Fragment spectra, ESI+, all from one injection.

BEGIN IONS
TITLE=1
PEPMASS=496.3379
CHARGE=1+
184.0728 999 C5H15NO4P+
104.1058 257 C5H14NO+
496.3358 125 C24H51NO7P+ (precursor)
185.0753 89
258.1115 89
313.2702 56
478.3304 46 C24H49NO6P+ (H2O lost)
125.0010 41
END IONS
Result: LPC 16:0, C24H50NO7P, [M+H]+; lysophosphatidylcholine by its class-specific fragments. Elutes at 9.2 min.

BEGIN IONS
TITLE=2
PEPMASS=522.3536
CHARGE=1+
184.0722 999 C5H15NO4P+
104.1070 166 C5H14NO+
341.2990 134
354.2849 129
124.9983 98
339.2873 98 C21H39O3+ (C5H14NO4P lost)
185.0727 94
520.3396 75
522.3491 69 C26H53NO7P+ (precursor)
243.0405 68 C10H12O5P+
END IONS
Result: Level 3: LPC 18:1 | C26H52NO7P | [M+H]+. Double-bond position and branching are not determined. Elutes at 9.2 min.

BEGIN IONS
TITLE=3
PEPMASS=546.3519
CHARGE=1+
487.2782 999 C23H45NaO7P+ (C3H9N lost)
104.1069 332 C5H14NO+
488.2812 262
546.3517 204 C26H54NNaO7P+ (precursor)
146.9814 194 C2H5NaO4P+
341.3036 162 C21H41O3+
443.2542 61
342.3076 55
489.2822 48
477.2299 40
END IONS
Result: [M+Na]+ of C26H54NO7P. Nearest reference: LPC 18:0; the fit is partial. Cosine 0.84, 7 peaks. Elutes at 9.4 min.

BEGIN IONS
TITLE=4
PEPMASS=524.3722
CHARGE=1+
184.0737 999 C5H15NO4P+
104.1073 185 C5H14NO+
524.3704 157 C26H55NO7P+ (precursor)
341.3036 60 C21H41O3+ (C5H14NO4P lost)
124.9994 59 C2H6O4P+
185.0758 56
END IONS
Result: LPC 18:0, C26H54NO7P, [M+H]+; lysophosphatidylcholine by its class-specific fragments. Elutes at 9.4 min.

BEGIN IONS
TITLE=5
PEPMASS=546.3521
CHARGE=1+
487.2787 999 C23H45NaO7P+ (C3H9N lost)
488.2803 299
104.1069 221 C5H14NO+
146.9812 185 C2H5NaO4P+
546.3517 162 C26H54NNaO7P+ (precursor)
341.3039 157 C21H41O3+
184.0724 62
489.2818 57
END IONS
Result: [M+Na]+ of C26H54NO7P. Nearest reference: LPC 18:0; the fit is partial. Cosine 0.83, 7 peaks. Elutes at 9.4 min.

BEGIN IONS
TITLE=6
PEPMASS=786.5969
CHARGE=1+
184.0728 999 C5H15NO4P+
603.5338 140 C39H71O4+ (C5H14NO4P lost)
786.6005 127 C44H85NO8P+ (precursor)
391.2072 66
317.1796 51
605.5493 50 C39H73O4+ (C5H12NO4P lost)
185.0748 45
END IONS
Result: [M+H]+ of PC 36:2, C44H84NO8P (rule-based lipid annotation). Elutes at 9.6 min.

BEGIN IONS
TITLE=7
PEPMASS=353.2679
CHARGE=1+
261.2200 999 C18H29O+ (C3H8O3 lost)
173.1312 462 C13H17+ (C8H20O4 lost)
135.1161 410 C10H15+
149.1320 360 C11H17+
161.1318 333 C12H17+ (C9H20O4 lost)
95.0860 325 C7H11+
243.2112 323 C18H27+ (C3H10O4 lost)
131.0850 314 C10H11+
147.1151 296
105.0698 294 C8H9+
END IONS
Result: Ion C21H37O4+, likely [M+H]+ of C21H36O4; structure open. (p = 0.91). Elutes at 9.7 min.

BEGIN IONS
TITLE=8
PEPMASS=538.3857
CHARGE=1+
184.0730 999 C5H15NO4P+
104.1077 295
538.3878 188 C27H57NO7P+ (precursor)
125.0021 85
196.1070 67
506.3453 58
520.3701 57
317.1721 52 C12H30O7P+
457.3505 51
335.1857 48
END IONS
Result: LPC 19:0, C27H56NO7P, [M+H]+; lysophosphatidylcholine by its class-specific fragments. Elutes at 9.8 min.

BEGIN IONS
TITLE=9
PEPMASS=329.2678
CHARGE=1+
135.1169 999 C10H15+ (C9H22O4 lost)
121.1005 978 C9H13+
311.2523 867
219.2106 766 C16H27+ (C3H10O4 lost)
95.0843 486 C7H11+
237.2203 461 C16H29O+ (C3H8O3 lost)
149.1325 406 C11H17+ (C8H20O4 lost)
93.0698 381 C7H9+
108.0886 355
107.0857 336 C8H11+
END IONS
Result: Ion C19H37O4+, likely [M+H]+ of C19H36O4; structure open. Likely class: Glycerolipids. (p = 0.94). Elutes at 9.8 min.

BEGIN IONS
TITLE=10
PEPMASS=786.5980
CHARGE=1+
184.0731 999 C5H15NO4P+
603.5310 133 C39H71O4+ (C5H14NO4P lost)
185.0761 124
786.6060 72 C44H85NO8P+ (precursor)
124.9997 64 C2H6O4P+
604.5310 49 C38H70NO4+ (C6H15O4P lost)
642.5896 41 C39H81NO3P+ (C5H4O5 lost)
END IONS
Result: PC 36:2, C44H84NO8P, [M+H]+; phosphatidylcholine by its class-specific fragments. Elutes at 9.9 min.

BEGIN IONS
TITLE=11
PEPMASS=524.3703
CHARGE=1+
184.0718 999 C5H15NO4P+
341.3046 382 C21H41O3+ (C5H14NO4P lost)
104.1068 279 C5H14NO+
524.3712 148 C26H55NO7P+ (precursor)
185.0760 126
155.0097 101 C3H8O5P+
342.3112 85
354.2966 66
507.3527 62
367.2134 59
END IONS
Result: Lipid: LPC 18:0 (C26H54NO7P, [M+H]+). Elutes at 9.9 min.

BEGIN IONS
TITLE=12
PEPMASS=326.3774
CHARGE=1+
326.3773 999 C22H48N+ (precursor)
186.2209 247 C12H28N+ (C10H20 lost)
187.2242 36
184.2055 24 C12H26N+ (C10H22 lost)
185.2054 10
END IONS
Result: Didecyl-dimethylammonium, CCCCCCCCCC[N+](C)(C)CCCCCCCCCC or a close isomer (C22H48N, [M]+). Likely class: Organonitrogen compounds. (p = 0.96). Elutes at 10.2 min.
Candidates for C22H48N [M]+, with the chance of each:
Didecyl-dimethylammonium, CCCCCCCCCC[N+](C)(C)CCCCCCCCCC: 96%
other: 4%

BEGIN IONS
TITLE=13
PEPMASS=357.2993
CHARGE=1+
135.1157 999 C10H15+
265.2517 829 C18H33O+ (C3H8O3 lost)
339.2870 747 C21H39O3+ (H2O lost)
247.2397 668
149.1319 597 C11H17+
121.1006 580 C9H13+
95.0858 417 C7H11+
109.1013 378 C8H13+
177.1611 248
93.0693 235 C7H9+
END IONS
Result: Tentative: MG 18:1 (C21H40O4, [M+H]+). Compound class: monoacylglycerol. Elutes at 10.7 min.

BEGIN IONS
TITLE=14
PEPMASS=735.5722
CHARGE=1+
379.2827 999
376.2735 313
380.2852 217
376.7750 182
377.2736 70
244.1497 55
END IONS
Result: The ion is C42H80NaO8+. Likely class: Glycerolipids. (p = 0.95). Elutes at 10.7 min.

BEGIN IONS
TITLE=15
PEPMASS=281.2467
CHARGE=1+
133.1009 999 C10H13+ (C8H20O2 lost)
161.1320 922
95.0846 811 C7H11+ (C11H22O2 lost)
119.0853 764 C9H11+ (C9H22O2 lost)
107.0849 676 C8H11+ (C10H22O2 lost)
109.1011 648 C8H13+ (C10H20O2 lost)
147.1158 641 C11H15+ (C7H18O2 lost)
105.0708 588
123.1151 561
121.1008 553 C9H13+ (C9H20O2 lost)
END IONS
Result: The ion is C18H33O2+. (p = 1.00). Elutes at 10.9 min.

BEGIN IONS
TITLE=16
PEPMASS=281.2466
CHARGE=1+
133.1010 999 C10H13+ (C8H20O2 lost)
95.0854 773 C7H11+ (C11H22O2 lost)
147.1166 766 C11H15+ (C7H18O2 lost)
109.1003 739 C8H13+ (C10H20O2 lost)
105.0705 699 C8H9+ (C10H24O2 lost)
119.0855 665 C9H11+ (C9H22O2 lost)
121.1015 661 C9H13+ (C9H20O2 lost)
161.1315 661
107.0847 583 C8H11+ (C10H22O2 lost)
123.1149 502
END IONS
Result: The ion is C18H33O2+. Another ion of the same compound would help confirm this. (p = 0.98). Elutes at 11.0 min.

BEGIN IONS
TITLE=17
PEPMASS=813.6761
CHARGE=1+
184.0728 999 C5H15NO4P+
146.9807 115
810.5898 111
627.5276 73
811.5931 70
751.5167 53
185.0746 50
END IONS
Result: Ion C47H94N2O6P+, likely [M+H]+ of C47H93N2O6P; structure open. (p = 0.92). Elutes at 11.6 min.

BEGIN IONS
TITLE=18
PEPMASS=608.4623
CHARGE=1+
184.0727 999 C5H15NO4P+
608.4633 302 C32H67NO7P+ (precursor)
104.1063 299 C5H14NO+
425.3969 137 C27H53O3+ (C5H14NO4P lost)
327.2257 71
185.0732 65
258.1107 63
426.3948 60 C26H52NO3+ (C6H15O4P lost)
240.0986 54 C8H19NO5P+
590.4547 54 C32H65NO6P+ (H2O lost)
END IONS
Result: Level 3: LPC 24:0 | C32H66NO7P | [M+H]+. Elutes at 11.7 min.

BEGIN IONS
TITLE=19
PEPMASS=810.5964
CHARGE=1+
184.0728 999 C5H15NO4P+
146.9811 176
810.5931 117 C46H85NO8P+ (precursor)
808.5784 109
625.5157 89
751.5183 67
627.5268 63
749.5057 51
750.5046 51
185.0771 49
END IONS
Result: Ion C46H85NO8P+, likely [M+H]+ of C46H84NO8P; structure open. Likely class: Glycerophospholipids. (p = 0.97). Elutes at 12.2 min.

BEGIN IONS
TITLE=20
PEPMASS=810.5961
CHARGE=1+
184.0729 999 C5H15NO4P+
146.9809 146
810.5946 117 C46H85NO8P+ (precursor)
627.5291 65 C41H71O4+ (C5H14NO4P lost)
185.0762 59
625.5148 59
808.5764 54
749.5009 48
626.5167 46
751.5229 43 C43H76O8P+ (C3H9N lost)
END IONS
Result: Ion C46H85NO8P+, likely [M+H]+ of C46H84NO8P; structure open. Likely class: Glycerophospholipids. (p = 0.98). Elutes at 12.3 min.

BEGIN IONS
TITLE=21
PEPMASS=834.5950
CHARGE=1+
184.0718 999 C5H15NO4P+
146.9825 342
832.5772 253
834.5920 246 C48H85NO8P+ (precursor)
651.5280 190
649.5079 148 C42H67NO4+•
773.5010 127
776.5864 125
650.5217 112
775.5181 96
END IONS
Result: [M+H]+ of PC 40:6, C48H84NO8P. (p = 0.91). Elutes at 12.4 min.

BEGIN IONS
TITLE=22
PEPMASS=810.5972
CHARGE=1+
184.0733 999 C5H15NO4P+
146.9809 141
810.5947 120 C46H85NO8P+ (precursor)
808.5789 79
185.0756 55
751.5187 54
627.5311 50 C41H71O4+ (C5H14NO4P lost)
625.5142 49
END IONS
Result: Ion C46H85NO8P+, likely [M+H]+ of C46H84NO8P; structure open. Likely class: Glycerophospholipids. (p = 0.94). Elutes at 12.8 min.

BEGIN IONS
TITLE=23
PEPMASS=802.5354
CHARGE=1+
184.0732 999
619.4686 471
802.5329 357 C44H78NNaO8P+ (precursor)
146.9814 316 C2H5NaO4P+
743.4590 269 C41H69NaO8P+ (C3H9N lost)
620.4715 179
744.4631 133
597.4848 79
185.0762 62
621.4773 57
END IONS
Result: The ion is C44H78NNaO8P+. Likely class: Glycerophospholipids. (p = 0.94). Elutes at 12.9 min.

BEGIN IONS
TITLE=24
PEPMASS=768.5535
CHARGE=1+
184.0727 999 C5H15NO4P+
624.5013 147
625.5101 113
627.5356 109 C41H71O4+ (C2H8NO4P lost)
629.5512 85 C41H73O4+ (C2H6NO4P lost)
341.3057 53 C21H41O3+
623.5021 46
END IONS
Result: The ion is C43H79NO8P+. Likely class: Glycerophospholipids. (p = 0.98). Elutes at 12.9 min.

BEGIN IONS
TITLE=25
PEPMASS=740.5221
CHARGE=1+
599.5010 999 C39H67O4+ (C2H8NO4P lost)
184.0726 702 C5H15NO4P+
600.5060 384
263.2358 142 C18H31O+
597.4896 138
601.5087 120
306.2779 72 C20H36NO+
337.2729 71 C21H37O3+
603.5332 56 C39H71O4+ (C2H4NO4P lost)
185.0772 55
END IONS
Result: The ion is C41H75NO8P+. Likely class: Glycerophospholipids. (p = 0.95). Elutes at 13.0 min.

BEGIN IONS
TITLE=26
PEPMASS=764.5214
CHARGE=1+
623.5025 999 C41H67O4+ (C2H8NO4P lost)
184.0733 791 C5H15NO4P+
624.5057 470
625.5085 98
185.0755 80
313.2726 62 C19H37O3+
354.2779 53 C24H36NO+
239.2350 52 C16H31O+
END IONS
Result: The ion is C43H75NO8P+. Likely class: Glycerophospholipids. (p = 0.99). Elutes at 13.0 min.

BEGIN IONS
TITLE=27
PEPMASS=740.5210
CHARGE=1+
599.5025 999 C39H67O4+ (C2H8NO4P lost)
600.5056 492
184.0730 395 C5H15NO4P+
313.2725 386 C19H37O3+
314.2754 104
601.5100 100
203.1784 88 C15H23+
330.2771 81 C22H36NO+
239.2353 78 C16H31O+
361.2736 46 C23H37O3+
END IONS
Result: The ion is C41H75NO8P+. Likely class: Glycerophospholipids. (p = 1.00). Elutes at 13.2 min.

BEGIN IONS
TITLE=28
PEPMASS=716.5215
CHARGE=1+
575.5030 999 C37H67O4+ (C2H8NO4P lost)
576.5035 500
184.0723 244 C5H15NO4P+
577.5086 147
306.2798 70 C20H36NO+
263.2359 59 C18H31O+
109.1019 55
337.2733 52 C21H37O3+
239.2377 50
313.2714 48 C19H37O3+
END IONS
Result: The ion is C39H75NO8P+. Likely class: Glycerophospholipids. (p = 1.00). Elutes at 13.2 min.

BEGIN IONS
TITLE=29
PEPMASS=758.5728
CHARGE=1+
184.0761 999 C12H10NO+
758.5711 250 C42H81NO8P+ (precursor)
185.0769 177
125.0002 64 C2H6O4P+
END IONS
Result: [M+H]+ of PC 34:2, C42H80NO8P. (p = 0.97). Elutes at 13.2 min.

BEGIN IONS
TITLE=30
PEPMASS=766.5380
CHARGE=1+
625.5177 999 C41H69O4+ (C2H8NO4P lost)
184.0729 884 C5H15NO4P+
626.5201 477
339.2892 364 C21H39O3+
623.4999 275
627.5311 152 C41H71O4+ (C2H6NO4P lost)
624.5046 127
340.2925 100
265.2500 79
330.2777 73 C22H36NO+
END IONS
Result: The ion is C43H77NO8P+. Likely class: Glycerophospholipids. (p = 0.99). Elutes at 13.2 min.

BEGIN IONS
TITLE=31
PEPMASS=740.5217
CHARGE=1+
599.5025 999 C39H67O4+ (C2H8NO4P lost)
601.5156 766 C39H69O4+ (C2H6NO4P lost)
184.0726 555 C5H15NO4P+
600.5041 364
313.2731 345 C19H37O3+
602.5187 273
603.5343 116 C39H71O4+ (C2H4NO4P lost)
203.1789 102 C15H23+
239.2361 84 C16H31O+
109.1008 74 C8H13+
END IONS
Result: The ion is C41H75NO8P+. Likely class: Glycerophospholipids. (p = 0.99). Elutes at 13.3 min.

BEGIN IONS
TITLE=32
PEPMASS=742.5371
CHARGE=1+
601.5184 999 C39H69O4+ (C2H8NO4P lost)
184.0726 510 C5H15NO4P+
602.5196 456
599.5015 318 C39H67O4+ (C2H10NO4P lost)
603.5287 216
600.5073 170 C35H71NO4P+ (C6H6O4 lost)
313.2710 118 C19H37O3+
265.2510 55 C18H33O+
109.1027 48
306.2772 47 C20H36NO+
END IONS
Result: The ion is C41H77NO8P+. Likely class: Glycerophospholipids. (p = 0.99). Elutes at 13.3 min.

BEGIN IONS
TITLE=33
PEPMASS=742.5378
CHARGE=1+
601.5172 999 C39H69O4+ (C2H8NO4P lost)
184.0726 362 C5H15NO4P+
602.5215 359
599.5015 222 C39H67O4+ (C2H10NO4P lost)
603.5270 151
600.5042 114
313.2740 71 C19H37O3+
265.2520 63 C18H33O+
339.2911 46
306.2792 40 C20H36NO+
END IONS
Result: The ion is C41H77NO8P+. Likely class: Glycerophospholipids. (p = 0.99). Elutes at 13.3 min.

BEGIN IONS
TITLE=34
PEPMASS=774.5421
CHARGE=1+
184.0730 999 C5H15NO4P+
385.2736 798 C25H37O3+
390.2738 257 C20H41NO4P+
635.5342 215 C43H71O3+ (C2H6NO4P lost)
386.2744 137
637.5193 106 C42H69O4+ (C3H8NO3P lost)
633.5197 82
131.0854 80 C10H11+
292.2988 75 C20H38N+
354.2761 72
END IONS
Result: The ion is C45H77NO7P+. Likely class: Glycerophospholipids. (p = 0.99). Elutes at 13.3 min.

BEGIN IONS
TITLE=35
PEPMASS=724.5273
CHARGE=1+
361.2735 999 C23H37O3+
184.0729 392 C5H15NO4P+
362.2754 251
364.2604 241
279.2680 124 C19H35O+
266.2826 122 C18H36N+
203.1779 120 C15H23+
583.5046 112 C39H67O3+ (C2H8NO4P lost)
365.2648 70
171.1157 65 C13H15+
END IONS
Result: The ion is C41H75NO7P+. (p = 1.00). Elutes at 13.4 min.

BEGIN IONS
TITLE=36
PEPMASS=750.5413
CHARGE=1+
387.2884 999 C25H39O3+
385.2718 855
184.0735 832 C5H15NO4P+
609.5215 379 C41H69O3+ (C2H8NO4P lost)
364.2584 301 C18H39NO4P+
388.2918 248
386.2734 236
279.2657 208
266.2839 198 C18H36N+
610.5247 174
END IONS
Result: The ion is C43H77NO7P+. Likely class: Glycerophospholipids. (p = 0.99). Elutes at 13.4 min.

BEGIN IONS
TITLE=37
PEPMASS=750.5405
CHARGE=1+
387.2877 999 C25H39O3+
184.0729 890 C5H15NO4P+
385.2734 752 C25H37O3+
386.2739 313
609.5223 312 C41H69O3+ (C2H8NO4P lost)
364.2590 289 C18H39NO4P+
388.2906 250
279.2676 217 C19H35O+
611.5367 202 C41H71O3+ (C2H6NO4P lost)
361.2740 200 C23H37O3+
END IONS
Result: The ion is C43H77NO7P+. (p = 0.99). Elutes at 13.4 min.

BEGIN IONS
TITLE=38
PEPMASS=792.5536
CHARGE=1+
651.5330 999 C43H71O4+ (C2H8NO4P lost)
184.0731 770 C5H15NO4P+
652.5364 393
653.5389 104
341.3032 70 C21H41O3+
185.0760 69
354.2776 52
385.2720 43
END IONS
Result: The ion is C45H79NO8P+. Likely class: Glycerophospholipids. (p = 1.00). Elutes at 13.5 min.

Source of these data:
Source: Mus musculus
Acquired on: maXis
Preparation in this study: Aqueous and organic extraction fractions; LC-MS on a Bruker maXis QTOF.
Extract: aqueous
Title: Mouse dataset
Tags: Mouse
